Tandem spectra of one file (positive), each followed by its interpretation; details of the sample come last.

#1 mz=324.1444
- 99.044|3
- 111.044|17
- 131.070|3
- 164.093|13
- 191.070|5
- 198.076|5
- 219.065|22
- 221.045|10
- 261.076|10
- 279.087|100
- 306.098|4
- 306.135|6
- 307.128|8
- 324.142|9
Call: Tentative composition C16H22NO6+. Retention time: 190 s.
Annotated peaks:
  324.142 C16H22NO6+ precursor
  306.135 C16H20NO5+
  279.087 C14H15O6+
  261.076 C14H13O5+
  221.045 C11H9O5+
  219.065 C12H11O4+
  198.076 C9H12NO4+
  191.070 C11H11O3+
  111.044 C6H7O2+

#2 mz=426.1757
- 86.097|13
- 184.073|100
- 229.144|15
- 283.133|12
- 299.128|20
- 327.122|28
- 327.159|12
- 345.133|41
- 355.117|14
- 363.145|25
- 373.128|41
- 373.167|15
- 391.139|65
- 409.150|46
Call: The ion is best explained as C20H28NO9+. Retention time: 249 s.
Annotated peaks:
  409.150 C20H25O9+
  391.139 C20H23O8+
  373.128 C20H21O7+
  363.145 C19H23O7+
  355.117 C20H19O6+
  345.133 C19H21O6+
  327.122 C19H19O5+
  299.128 C18H19O4+
  283.133 C18H19O3+
  229.144 C12H21O4+
  184.073 C9H12O4+•
  86.097 C5H12N+

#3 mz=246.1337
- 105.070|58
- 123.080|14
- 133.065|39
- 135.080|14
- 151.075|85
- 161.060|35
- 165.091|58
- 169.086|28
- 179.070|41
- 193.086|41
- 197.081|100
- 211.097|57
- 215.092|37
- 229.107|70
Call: Composition C11H20NO5+; not identified further. Retention time: 226 s.
Annotated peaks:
  229.107 C11H17O5+
  215.092 C10H15O5+
  211.097 C11H15O4+
  197.081 C10H13O4+
  193.086 C11H13O3+
  179.070 C10H11O3+
  169.086 C9H13O3+
  165.091 C10H13O2+
  161.060 C10H9O2+
  151.075 C9H11O2+
  135.080 C9H11O+
  133.065 C9H9O+
  123.080 C8H11O+
  105.070 C8H9+

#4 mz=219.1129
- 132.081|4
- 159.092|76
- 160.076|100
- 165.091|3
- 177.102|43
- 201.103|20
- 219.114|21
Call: Ion C12H15N2O2+, likely [M+H]+ of C12H14N2O2; structure open. Class: Indoles and derivatives. Retention time: 232 s.
Annotated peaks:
  219.114 C12H15N2O2+ precursor
  201.103 C12H13N2O+
  177.102 C10H13N2O+
  160.076 C10H10NO+
  159.092 C10H11N2+
Chance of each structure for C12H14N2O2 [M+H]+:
  N-Acetylserotonin, CC(=O)NCCc1c[nH]c2ccc(O)cc12, p=0.11
  3a-acetoxyl-1,2,3,3a,8,8a-hexahydropyrrolo-[2,3-b]indol, CC(=O)OC12CCNC1Nc1ccccc12, p=0.03
  other, p=0.86

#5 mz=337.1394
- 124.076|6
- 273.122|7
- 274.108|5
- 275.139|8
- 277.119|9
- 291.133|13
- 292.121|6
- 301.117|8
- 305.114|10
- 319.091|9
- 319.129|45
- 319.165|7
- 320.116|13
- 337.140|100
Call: Ion C16H21N2O6+, likely [M+H]+ of C16H20N2O6; structure open. Retention time: 156 s.
Annotated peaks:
  337.140 C16H21N2O6+ precursor
  319.129 C16H19N2O5+
  305.114 C15H17N2O5+
  291.133 C15H19N2O4+
  277.119 C14H17N2O4+
  275.139 C15H19N2O3+
  274.108 C15H16NO4+
  273.122 C12H19NO6+•
  124.076 C7H10NO+

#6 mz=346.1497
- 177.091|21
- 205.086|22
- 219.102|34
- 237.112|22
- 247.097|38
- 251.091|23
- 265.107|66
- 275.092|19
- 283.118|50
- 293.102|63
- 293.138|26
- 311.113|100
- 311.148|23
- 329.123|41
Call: Ion C15H24NO8+, likely [M+NH4]+ of C15H20O8; structure open. Retention time: 227 s.
Annotated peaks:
  329.123 C15H21O8+
  311.113 C15H19O7+
  293.102 C15H17O6+
  283.118 C14H19O6+
  275.092 C15H15O5+
  265.107 C14H17O5+
  251.091 C13H15O5+
  247.097 C14H15O4+
  237.112 C13H17O4+
  219.102 C13H15O3+
  205.086 C12H13O3+
  177.091 C11H13O2+

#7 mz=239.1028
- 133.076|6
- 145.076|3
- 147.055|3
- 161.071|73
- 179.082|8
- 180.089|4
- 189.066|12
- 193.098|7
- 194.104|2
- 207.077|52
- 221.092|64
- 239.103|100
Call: Ion C11H15N2O4+, likely [M+H]+ of C11H14N2O4; structure open. Retention time: 249 s.
Annotated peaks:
  239.103 C11H15N2O4+ precursor
  221.092 C11H13N2O3+
  207.077 C10H11N2O3+
  193.098 C10H13N2O2+
  189.066 C10H9N2O2+
  179.082 C9H11N2O2+
  161.071 C9H9N2O+
  147.055 C8H7N2O+
  133.076 C8H9N2+
Chance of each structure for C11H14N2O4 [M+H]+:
  3-[5-(3-methoxy-3-oxopropyl)pyrazin-2-yl]propanoic acid, COC(=O)CCc1cnc(CCC(=O)O)cn1, p=0.18
  other, p=0.82

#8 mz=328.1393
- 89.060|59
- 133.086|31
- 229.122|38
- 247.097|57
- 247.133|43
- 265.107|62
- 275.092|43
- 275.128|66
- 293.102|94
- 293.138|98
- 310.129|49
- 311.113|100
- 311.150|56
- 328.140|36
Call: Composition C15H22NO7+; not identified further. Retention time: 227 s.
Annotated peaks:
  328.140 C15H22NO7+ precursor
  311.113 C15H19O7+
  310.129 C15H20NO6+
  293.102 C15H17O6+
  275.092 C15H15O5+
  265.107 C14H17O5+
  247.097 C14H15O4+
  133.086 C6H13O3+
  89.060 C4H9O2+

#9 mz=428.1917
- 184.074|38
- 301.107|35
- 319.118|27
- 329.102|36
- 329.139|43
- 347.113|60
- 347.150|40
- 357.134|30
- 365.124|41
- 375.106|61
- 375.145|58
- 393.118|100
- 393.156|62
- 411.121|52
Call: No confident match or formula. Retention time: 220 s.

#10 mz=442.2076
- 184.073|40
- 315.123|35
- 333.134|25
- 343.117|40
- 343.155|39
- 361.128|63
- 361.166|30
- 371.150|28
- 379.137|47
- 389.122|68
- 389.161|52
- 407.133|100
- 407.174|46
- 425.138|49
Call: No confident match or formula. Retention time: 265 s.

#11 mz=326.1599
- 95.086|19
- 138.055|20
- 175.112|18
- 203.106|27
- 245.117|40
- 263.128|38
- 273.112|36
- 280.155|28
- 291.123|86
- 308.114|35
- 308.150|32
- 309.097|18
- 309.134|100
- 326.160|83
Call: Composition C16H24NO6+; not identified further. Retention time: 257 s.
Annotated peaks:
  326.160 C16H24NO6+ precursor
  309.134 C16H21O6+
  308.150 C16H22NO5+
  291.123 C16H19O5+
  280.155 C15H22NO4+
  273.112 C16H17O4+
  263.128 C15H19O4+
  245.117 C15H17O3+
  203.106 C13H15O2+
  175.112 C12H15O+
  95.086 C7H11+

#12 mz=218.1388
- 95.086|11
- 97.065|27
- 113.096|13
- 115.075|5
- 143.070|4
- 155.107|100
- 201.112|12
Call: Composition C10H20NO4+; not identified further. Retention time: 254 s.
Annotated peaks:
  201.112 C10H17O4+
  155.107 C9H15O2+
  115.075 C6H11O2+
  113.096 C7H13O+
  97.065 C6H9O+
  95.086 C7H11+

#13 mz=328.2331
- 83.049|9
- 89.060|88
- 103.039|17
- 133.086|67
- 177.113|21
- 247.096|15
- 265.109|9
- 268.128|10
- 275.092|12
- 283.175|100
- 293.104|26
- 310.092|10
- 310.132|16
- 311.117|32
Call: Ion C14H34NO7+, likely [M+NH4]+ of C14H30O7; structure open. Class: Organooxygen compounds. Retention time: 169 s.
Annotated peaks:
  283.175 C12H27O7+
  177.113 C8H17O4+
  133.086 C6H13O3+
  103.039 C4H7O3+
  89.060 C4H9O2+
  83.049 C5H7O+

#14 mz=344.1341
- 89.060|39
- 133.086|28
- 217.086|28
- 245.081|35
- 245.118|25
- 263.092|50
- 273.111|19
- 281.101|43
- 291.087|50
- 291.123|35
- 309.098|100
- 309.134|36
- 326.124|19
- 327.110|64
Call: Ion C15H22NO8+, likely [M+NH4]+ of C15H18O8; structure open. Retention time: 152 s.
Annotated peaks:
  326.124 C15H20NO7+
  309.098 C15H17O7+
  291.087 C15H15O6+
  263.092 C14H15O5+
  245.081 C14H13O4+
  217.086 C13H13O3+
  133.086 C6H13O3+
  89.060 C4H9O2+

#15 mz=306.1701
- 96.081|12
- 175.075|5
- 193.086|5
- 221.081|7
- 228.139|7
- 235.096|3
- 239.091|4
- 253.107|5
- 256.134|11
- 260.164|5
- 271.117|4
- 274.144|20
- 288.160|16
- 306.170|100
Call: Ion C17H24NO4+, likely [M+H]+ of C17H23NO4; structure open. Retention time: 210 s.
Annotated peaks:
  306.170 C17H24NO4+ precursor
  288.160 C17H22NO3+
  274.144 C16H20NO3+
  260.164 C16H22NO2+
  256.134 C16H18NO2+
  235.096 C13H15O4+
  228.139 C15H18NO+
  221.081 C12H13O4+
  193.086 C11H13O3+
  175.075 C11H11O2+
  96.081 C6H10N+

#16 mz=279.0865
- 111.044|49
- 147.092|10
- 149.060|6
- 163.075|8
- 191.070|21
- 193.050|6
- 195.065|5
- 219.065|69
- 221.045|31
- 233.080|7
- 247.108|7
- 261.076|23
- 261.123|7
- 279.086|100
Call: Composition C14H15O6+; not identified further. Retention time: 176 s.
Annotated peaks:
  279.086 C14H15O6+ precursor
  261.076 C14H13O5+
  221.045 C11H9O5+
  219.065 C12H11O4+
  195.065 C10H11O4+
  193.050 C10H9O4+
  191.070 C11H11O3+
  163.075 C10H11O2+
  149.060 C9H9O2+
  111.044 C6H7O2+

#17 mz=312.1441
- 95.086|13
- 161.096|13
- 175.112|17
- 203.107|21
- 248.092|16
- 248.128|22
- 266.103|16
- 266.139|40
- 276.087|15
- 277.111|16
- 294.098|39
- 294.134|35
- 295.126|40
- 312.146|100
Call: Ion C15H22NO6+, likely [M+H]+ of C15H21NO6; structure open. Retention time: 177 s.
Annotated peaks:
  312.146 C15H22NO6+ precursor
  294.134 C15H20NO5+
  266.139 C14H20NO4+
  266.103 C13H16NO5+
  248.128 C14H18NO3+
  248.092 C13H14NO4+
  203.107 C13H15O2+
  175.112 C12H15O+
  161.096 C11H13O+
  95.086 C7H11+

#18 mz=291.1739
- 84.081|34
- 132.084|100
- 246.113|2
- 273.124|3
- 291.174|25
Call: Ion C13H27N2O3S+, likely [M+H]+ of C13H26N2O3S; structure open. Class: Carboxylic acids and derivatives. Retention time: 203 s.
Annotated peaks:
  291.174 C13H27N2O3S+ precursor
  132.084 C6H14NS+
  84.081 C5H10N+

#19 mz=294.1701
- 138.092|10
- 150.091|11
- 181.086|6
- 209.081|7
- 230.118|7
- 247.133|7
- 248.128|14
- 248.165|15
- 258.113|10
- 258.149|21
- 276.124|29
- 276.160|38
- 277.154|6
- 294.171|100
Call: Composition C16H24NO4+; not identified further. Retention time: 262 s.
Annotated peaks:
  294.171 C16H24NO4+ precursor
  276.160 C16H22NO3+
  258.149 C16H20NO2+
  248.165 C15H22NO2+
  248.128 C14H18NO3+
  247.133 C15H19O3+
  230.118 C14H16NO2+
  209.081 C11H13O4+
  181.086 C10H13O3+
  150.091 C9H12NO+
  138.092 C8H12NO+

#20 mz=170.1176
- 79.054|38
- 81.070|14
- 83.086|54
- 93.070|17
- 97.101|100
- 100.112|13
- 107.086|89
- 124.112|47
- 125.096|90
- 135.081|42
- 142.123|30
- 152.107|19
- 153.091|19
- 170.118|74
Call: Composition C9H16NO2+; not identified further. Retention time: 240 s.
Annotated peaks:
  170.118 C9H16NO2+ precursor
  153.091 C9H13O2+
  152.107 C9H14NO+
  142.123 C8H16NO+
  135.081 C9H11O+
  125.096 C8H13O+
  124.112 C8H14N+
  107.086 C8H11+
  100.112 C6H14N+
  97.101 C7H13+
  93.070 C7H9+
  83.086 C6H11+
  81.070 C6H9+
  79.054 C6H7+
Chance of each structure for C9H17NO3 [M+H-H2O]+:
  9-amino-9-oxononanoic acid, NC(=O)CCCCCCCC(=O)O, p=0.10
  other, p=0.90

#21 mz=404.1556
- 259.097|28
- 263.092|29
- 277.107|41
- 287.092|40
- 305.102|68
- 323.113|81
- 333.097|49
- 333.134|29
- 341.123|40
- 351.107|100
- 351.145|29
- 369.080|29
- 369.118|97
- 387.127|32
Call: Ion C17H26NO10+, likely [M+NH4]+ of C17H22O10; structure open. Retention time: 174 s.
Annotated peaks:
  369.118 C17H21O9+
  351.107 C17H19O8+
  341.123 C16H21O8+
  333.097 C17H17O7+
  323.113 C16H19O7+
  305.102 C16H17O6+
  287.092 C16H15O5+
  277.107 C15H17O5+
  263.092 C14H15O5+
  259.097 C15H15O4+

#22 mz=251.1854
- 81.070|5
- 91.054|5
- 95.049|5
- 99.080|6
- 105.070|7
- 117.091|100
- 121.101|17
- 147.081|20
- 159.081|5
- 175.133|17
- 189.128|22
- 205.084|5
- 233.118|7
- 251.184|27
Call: Ion C12H27O5+, likely [M+H]+ of C12H26O5; structure open. Class: Organooxygen compounds. Retention time: 262 s.
Annotated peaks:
  251.184 C12H27O5+ precursor
  175.133 C9H19O3+
  121.101 C9H13+
  117.091 C6H13O2+
  105.070 C8H9+
  99.080 C6H11O+
  95.049 C6H7O+
  91.054 C7H7+
  81.070 C6H9+

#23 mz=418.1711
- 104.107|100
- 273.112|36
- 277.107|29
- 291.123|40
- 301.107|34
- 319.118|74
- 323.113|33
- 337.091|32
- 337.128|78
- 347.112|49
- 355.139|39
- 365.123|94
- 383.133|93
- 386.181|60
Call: Composition C18H28NO10+; not identified further. Retention time: 225 s.
Annotated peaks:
  383.133 C18H23O9+
  365.123 C18H21O8+
  355.139 C17H23O8+
  347.112 C18H19O7+
  337.128 C17H21O7+
  323.113 C16H19O7+
  319.118 C17H19O6+
  301.107 C17H17O5+
  291.123 C16H19O5+
  277.107 C15H17O5+
  273.112 C16H17O4+

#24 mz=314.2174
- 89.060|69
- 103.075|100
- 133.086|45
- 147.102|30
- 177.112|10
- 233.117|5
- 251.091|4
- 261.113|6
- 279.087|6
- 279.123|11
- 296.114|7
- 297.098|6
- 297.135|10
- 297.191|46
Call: Ion C13H32NO7+, likely [M+NH4]+ of C13H28O7; structure open. Retention time: 213 s.
Annotated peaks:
  297.191 C13H29O7+
  147.102 C7H15O3+
  133.086 C6H13O3+
  103.075 C5H11O2+
  89.060 C4H9O2+
Chance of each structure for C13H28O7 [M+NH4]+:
  hexaethylene glycol monomethyl ether, COCCOCCOCCOCCOCCOCCO, p=0.46
  other, p=0.54

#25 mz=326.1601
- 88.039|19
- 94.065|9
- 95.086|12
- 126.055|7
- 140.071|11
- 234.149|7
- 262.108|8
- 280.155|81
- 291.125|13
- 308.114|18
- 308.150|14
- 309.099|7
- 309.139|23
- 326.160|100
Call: Ion C16H24NO6+, likely [M+H]+ of C16H23NO6; structure open. Retention time: 201 s.
Annotated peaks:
  326.160 C16H24NO6+ precursor
  308.150 C16H22NO5+
  280.155 C15H22NO4+
  262.108 C14H16NO4+
  234.149 C14H20NO2+
  140.071 C7H10NO2+
  126.055 C6H8NO2+
  95.086 C7H11+
  94.065 C6H8N+
  88.039 C3H6NO2+

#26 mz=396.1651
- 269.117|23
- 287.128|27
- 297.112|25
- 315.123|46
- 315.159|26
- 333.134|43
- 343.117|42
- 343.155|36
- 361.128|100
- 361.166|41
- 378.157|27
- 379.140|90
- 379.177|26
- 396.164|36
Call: Composition C19H26NO8+; not identified further. Retention time: 260 s.
Annotated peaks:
  396.164 C19H26NO8+ precursor
  379.140 C19H23O8+
  361.128 C19H21O7+
  343.117 C19H19O6+
  333.134 C18H21O6+
  315.123 C18H19O5+
  297.112 C18H17O4+
  287.128 C17H19O4+
  269.117 C17H17O3+

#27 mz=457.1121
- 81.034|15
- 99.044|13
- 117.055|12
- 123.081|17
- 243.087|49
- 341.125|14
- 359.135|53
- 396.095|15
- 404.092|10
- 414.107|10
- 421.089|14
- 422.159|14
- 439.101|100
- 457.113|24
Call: Tentative: flavin mononucleotide (C17H21N4O9P, [M+H]+), c12nc(=O)[nH]c(=O)c-1nc1cc(C)c(C)cc1n2CC(O)C(O)C(O)COP(=O)(O)O, or a close isomer. Compound class: Flavin nucleotides. Retention time: 199 s.
Annotated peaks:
  457.113 C17H22N4O9P+ precursor
  439.101 C17H20N4O8P+
  414.107 C16H21N3O8P+
  396.095 C16H19N3O7P+
  359.135 C17H19N4O5+
  117.055 C5H9O3+
  99.044 C5H7O2+
  81.034 C5H5O+

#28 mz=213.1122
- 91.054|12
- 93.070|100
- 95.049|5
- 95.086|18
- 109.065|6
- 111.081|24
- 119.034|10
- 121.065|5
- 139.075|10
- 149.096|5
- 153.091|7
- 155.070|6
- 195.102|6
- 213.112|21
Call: Composition C11H17O4+; not identified further. Retention time: 233 s.
Annotated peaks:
  213.112 C11H17O4+ precursor
  195.102 C11H15O3+
  155.070 C8H11O3+
  153.091 C9H13O2+
  149.096 C10H13O+
  139.075 C8H11O2+
  121.065 C8H9O+
  119.034 C4H7O4+
  111.081 C7H11O+
  109.065 C7H9O+
  95.086 C7H11+
  95.049 C6H7O+
  93.070 C7H9+
  91.054 C7H7+

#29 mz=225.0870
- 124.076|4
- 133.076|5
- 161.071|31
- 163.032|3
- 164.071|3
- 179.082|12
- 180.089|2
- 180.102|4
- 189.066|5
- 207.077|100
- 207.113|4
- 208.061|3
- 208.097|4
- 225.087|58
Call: Ion C10H13N2O4+, likely [M+H]+ of C10H12N2O4; structure open. Retention time: 174 s.
Annotated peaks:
  225.087 C10H13N2O4+ precursor
  207.077 C10H11N2O3+
  189.066 C10H9N2O2+
  179.082 C9H11N2O2+
  161.071 C9H9N2O+
  133.076 C8H9N2+
  124.076 C7H10NO+

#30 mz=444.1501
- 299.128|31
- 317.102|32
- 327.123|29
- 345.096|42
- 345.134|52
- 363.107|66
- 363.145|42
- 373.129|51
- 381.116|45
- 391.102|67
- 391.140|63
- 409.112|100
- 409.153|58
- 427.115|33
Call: Ion C19H26NO11+, likely [M+NH4]+ of C19H22O11; structure open. Retention time: 200 s.
Annotated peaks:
  409.112 C19H21O10+
  391.102 C19H19O9+
  363.107 C18H19O8+
  345.096 C18H17O7+
  317.102 C17H17O6+
  299.128 C18H19O4+

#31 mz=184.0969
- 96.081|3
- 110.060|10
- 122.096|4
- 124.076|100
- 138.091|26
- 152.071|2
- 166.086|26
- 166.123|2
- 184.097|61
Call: Ion C9H14NO3+, likely [M+H]+ of C9H13NO3; structure open. Retention time: 233 s.
Annotated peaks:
  184.097 C9H14NO3+ precursor
  166.086 C9H12NO2+
  138.091 C8H12NO+
  124.076 C7H10NO+
  110.060 C6H8NO+
Chance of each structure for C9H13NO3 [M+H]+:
  CC1(C)OC(=O)C2C(=O)NCCC21, p=0.07
  O=C(O)CC12CCCN1C(=O)CC2 (in silico), p=0.04
  other, p=0.89

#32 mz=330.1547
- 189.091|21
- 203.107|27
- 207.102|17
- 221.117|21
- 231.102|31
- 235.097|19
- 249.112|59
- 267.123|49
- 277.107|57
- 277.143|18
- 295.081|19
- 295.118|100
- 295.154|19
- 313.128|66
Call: Ion C15H24NO7+, likely [M+NH4]+ of C15H20O7; structure open. Retention time: 242 s.
Annotated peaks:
  313.128 C15H21O7+
  295.118 C15H19O6+
  277.107 C15H17O5+
  267.123 C14H19O5+
  249.112 C14H17O4+
  235.097 C13H15O4+
  231.102 C14H15O3+
  221.117 C13H17O3+
  207.102 C12H15O3+
  203.107 C13H15O2+
  189.091 C12H13O2+

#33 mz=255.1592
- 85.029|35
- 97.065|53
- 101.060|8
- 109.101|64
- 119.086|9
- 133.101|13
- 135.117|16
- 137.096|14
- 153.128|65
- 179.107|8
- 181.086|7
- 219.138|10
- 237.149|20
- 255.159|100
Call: Composition C14H23O4+; not identified further. Retention time: 232 s.
Annotated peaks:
  255.159 C14H23O4+ precursor
  237.149 C14H21O3+
  219.138 C14H19O2+
  181.086 C10H13O3+
  179.107 C11H15O2+
  153.128 C10H17O+
  137.096 C9H13O+
  135.117 C10H15+
  133.101 C10H13+
  119.086 C9H11+
  109.101 C8H13+
  101.060 C5H9O2+
  97.065 C6H9O+
  85.029 C4H5O2+

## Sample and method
Source given for the study: Ocean Environmental Samples
Acquired on: Q Exactive
Method: Q Exactive
Study: 220420 EcoHABMBARI0421 EnvMetabOrbi
Repository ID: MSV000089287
